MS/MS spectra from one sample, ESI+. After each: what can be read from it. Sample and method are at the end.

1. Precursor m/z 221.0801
major: 163.0387 [C9H7O3+ loss of C3H6O] | moderate: 161.0595 [C10H9O2+ loss of C2H4O2], 221.0803 [C12H13O4+ (precursor)] | minor: 91.0541 [C7H7+ loss of C5H6O4], 109.0646, 146.0596, 173.0622, 175.0392, 175.0745 [C11H11O2+ loss of CH2O2], 175.0873, 179.0700 [C10H11O3+ loss of C2H2O], 193.0490 [C10H9O4+ loss of C2H4], 193.0848, 203.0683
-> The ion is C12H13O4+. Elutes at 8.4 min.

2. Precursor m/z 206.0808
major: 136.0757 [C8H10NO+ loss of C3H2O2], 147.0439 [C9H7O2+ loss of C2H5NO], 206.0803 [C11H12NO3+ (precursor)] | moderate: 60.0446 [C2H6NO+ loss of C9H6O2], 178.0322 | minor: 116.0524, 122.0601 [C7H8NO+ loss of C4H4O2], 134.0592 [C8H8NO+ loss of C3H4O2], 146.0430, 163.0206, 164.0701 [C9H10NO2+ loss of C2H2O], 173.0472 [C10H7NO2+•], 178.0490 [C9H8NO3+ loss of C2H4], 178.0860 [C10H12NO2+ loss of CO]
-> The ion is C11H12NO3+. Elutes at 8.5 min.

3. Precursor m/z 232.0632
major: 144.0476 [C6H10NOS+ loss of C3H4O3] | moderate: 152.0705 [C8H10NO2+ loss of CH4O2S], 162.0580 [C6H12NO2S+ loss of C3H2O2], 168.0476 [C8H10NOS+ loss of CH2O2 + H2O], 186.0579 [C8H12NO2S+ loss of CH2O2], 204.0688 [C8H14NO3S+ loss of CO] | minor: 69.0336 [C4H5O+ loss of C5H9NO3S], 84.0444 [C4H6NO+ loss of C5H8O3S], 99.0262 [C5H7S+ loss of C4H7NO4], 102.0549 [C4H8NO2+ loss of C5H6O2S], 116.0527 [C5H10NS+ loss of C4H4O4], 118.0319 [C4H8NOS+ loss of C5H6O3], 119.0160 [C4H7O2S+ loss of C5H7NO2], 127.0212 [C6H7OS+ loss of C3H7NO3]
-> The ion is C9H14NO4S+. Elutes at 8.5 min.
Ranked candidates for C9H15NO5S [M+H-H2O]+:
- CC(=O)NC(CSCC(C)C(=O)O)C(=O)O (18%)
- 3-[(2R)-2-acetamido-2-carboxyethyl]sulfanylbutanoic acid, CC(=O)NC(CSC(C)CC(=O)O)C(=O)O (3%)
- CC(=O)NC(CSCCCC(=O)O)C(=O)O (in silico) (3%)
- not listed (76%)

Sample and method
Species: Homo sapiens
Treatment: nonsmokers
Material: urine
Method: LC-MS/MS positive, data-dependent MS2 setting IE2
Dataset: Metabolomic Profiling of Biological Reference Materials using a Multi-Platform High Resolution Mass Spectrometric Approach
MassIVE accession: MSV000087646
